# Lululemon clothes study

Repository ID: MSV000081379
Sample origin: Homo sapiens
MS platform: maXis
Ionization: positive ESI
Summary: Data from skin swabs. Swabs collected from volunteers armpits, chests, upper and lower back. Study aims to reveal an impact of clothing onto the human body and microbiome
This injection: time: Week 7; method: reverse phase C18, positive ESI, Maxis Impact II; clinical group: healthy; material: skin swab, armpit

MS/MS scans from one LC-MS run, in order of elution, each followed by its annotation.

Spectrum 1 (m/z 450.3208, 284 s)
158.080 = 5 C7H12NO3+ (*C(C)CCC(=O)NCC(=O)O)
159.114 = 3
161.132 = 8 C12H17+
175.150 = 6
177.128 = 5 C12H17O+
189.113 = 3
199.149 = 3 C15H19+
201.164 = 6 C15H21+
211.147 = 5 C16H19+
215.179 = 8 C16H23+
217.158 = 4 C15H21O+
227.179 = 4
229.157 = 4 C16H21O+
239.178 = 4 C18H23+
257.189 = 6 C18H25O+
264.157 = 4
278.177 = 4
297.257 = 4
321.258 = 16 C24H33+
339.267 = 25 C24H35O+
340.271 = 6
414.301 = 100 C26H40NO3+ (loss of 2 H2O)
415.306 = 32
416.306 = 6
432.313 = 38 C26H42NO4+ (loss of H2O)
433.313 = 14
434.317 = 6
450.318 = 6 precursor
Interpretation: Putatively Glycoursodeoxycholic acid (C26H43NO5, [M+H]+): CC(CCC(=O)NCC(=O)O)C1CCC2C3C(O)CC4CC(O)CCC4(C)C3CCC12C

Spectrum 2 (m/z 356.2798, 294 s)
84.968 = 1
85.029 = 7 C4H5O2+
95.083 = 1
107.081 = 1
111.116 = 1 C8H15+
121.101 = 1 C9H13+
135.113 = 1
144.106 = 1
168.142 = 1
177.165 = 2 C13H21+
178.170 = 1
195.174 = 4 C13H23O+
196.177 = 1
213.185 = 6 C13H25O2+
214.186 = 2
240.951 = 1
253.916 = 1
254.250 = 1 C16H32NO+
276.264 = 1
294.144 = 1
296.070 = 1
297.206 = 15 C17H29O4+ (loss of C3H9N)
298.212 = 1
300.346 = 1
310.991 = 1
341.239 = 1
346.164 = 1
356.280 = 100 precursor
Interpretation: The ion is C20H38NO4+. Likely class: Fatty Acyls. Estimated probability 0.99.

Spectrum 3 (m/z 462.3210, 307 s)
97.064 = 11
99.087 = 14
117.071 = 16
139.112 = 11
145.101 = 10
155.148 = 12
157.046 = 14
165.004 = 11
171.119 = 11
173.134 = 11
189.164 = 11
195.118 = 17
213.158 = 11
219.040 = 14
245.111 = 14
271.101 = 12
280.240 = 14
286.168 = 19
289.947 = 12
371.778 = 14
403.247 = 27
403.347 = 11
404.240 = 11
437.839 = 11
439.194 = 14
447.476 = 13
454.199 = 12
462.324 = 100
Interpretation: Unknown.

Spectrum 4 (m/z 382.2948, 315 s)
85.027 = 10 C4H5O2+
97.076 = 4
105.069 = 3 C8H9+
107.085 = 7 C8H11+
109.058 = 3
109.101 = 4 C8H13+
112.120 = 4
113.075 = 3
123.123 = 3
125.095 = 4 C8H13O+
144.102 = 4 C7H14NO2+
165.163 = 7 C12H21+
169.058 = 6
177.164 = 3 C13H21+
191.015 = 4
193.195 = 5 C14H25+
213.179 = 4
239.186 = 3
240.233 = 4 C15H30NO+
281.886 = 4
323.219 = 17 C19H31O4+ (loss of C3H9N)
324.225 = 4
361.143 = 4
368.259 = 6
369.081 = 3
380.174 = 4
380.260 = 6
382.295 = 100 precursor
Interpretation: CAR 15:2, C22H39NO4, [M+H]+; acylcarnitine by its class-specific fragments.

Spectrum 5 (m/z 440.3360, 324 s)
85.030 = 11 C4H5O2+
86.033 = 7
95.085 = 6 C7H11+
97.062 = 3
124.084 = 7
132.089 = 10
144.101 = 13 C7H14NO2+
145.054 = 11
173.129 = 9
204.116 = 8
211.129 = 11
213.083 = 8
217.137 = 9
218.113 = 6
240.133 = 5
244.896 = 11
282.281 = 7 C18H36NO+
295.125 = 9
305.154 = 7
311.126 = 7
338.262 = 7
342.904 = 6
372.152 = 12
421.310 = 7
433.812 = 7
436.212 = 6
438.322 = 15
440.338 = 100 precursor
Interpretation: Lipid: CAR 18:2;O (C25H45NO5, [M+H]+).

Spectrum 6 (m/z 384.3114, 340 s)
85.029 = 10 C4H5O2+
95.089 = 3
99.072 = 3
112.075 = 3 C6H10NO+
112.118 = 2
114.089 = 3
129.076 = 3
144.101 = 2 C7H14NO2+
149.138 = 3
223.203 = 12 C15H27O+
224.211 = 2
230.979 = 2
241.216 = 12 C15H29O2+
242.216 = 2
259.188 = 2 C14H27O4+
299.114 = 2
325.237 = 15 C19H33O4+ (loss of C3H9N)
326.240 = 5
327.249 = 10
338.309 = 2 C21H40NO2+ (loss of CH2O2)
341.114 = 2
351.188 = 3
352.383 = 2
364.018 = 2
364.299 = 3
365.135 = 3
368.870 = 2
384.311 = 100 precursor
Interpretation: [M+H]+ of CAR 15:1, C22H41NO4 (rule-based lipid annotation).

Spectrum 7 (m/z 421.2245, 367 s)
91.039 = 3
99.988 = 3
221.049 = 3
248.148 = 4
277.005 = 6
341.211 = 7 C17H34NaO3S+ (loss of CH4O4)
341.267 = 100 C18H38NaO4+ (loss of SO3)
341.335 = 3
342.271 = 26
343.228 = 3
365.152 = 3
382.216 = 3
410.931 = 4
419.178 = 11
419.681 = 4
421.227 = 17 precursor
Interpretation: Likely formula C18H38O7S ([M+Na]+, ion C18H38NaO7S+). Likely class: Organic sulfuric acids and derivatives. Estimated probability 0.93.
Chance of each structure for C18H38O7S [M+Na]+: 0.49 2-[2-(2-dodecoxyethoxy)ethoxy]ethyl hydrogen sulfate, CCCCCCCCCCCCOCCOCCOCCOS(=O)(=O)O; 0.51 other

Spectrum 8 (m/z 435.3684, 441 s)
85.102 = 4 C6H13+
87.047 = 5
89.060 = 29
89.085 = 4
90.063 = 7
99.116 = 5 C7H15+
111.117 = 7 C8H15+
117.093 = 4
127.150 = 4
133.086 = 56
134.094 = 7
136.098 = 4
151.096 = 7 C6H15O4+
177.111 = 33
178.116 = 6
195.127 = 7
196.126 = 4
221.135 = 4
239.149 = 53 C10H23O6+
240.151 = 11
241.164 = 5
241.247 = 4
285.279 = 14 C18H37O2+
286.275 = 4
329.305 = 11 C20H41O3+
391.339 = 6 C22H47O5+ (loss of C2H4O)
416.256 = 4
435.369 = 100 precursor
Interpretation: The ion is C24H51O6+. Likely class: Organooxygen compounds. Estimated probability 1.00.
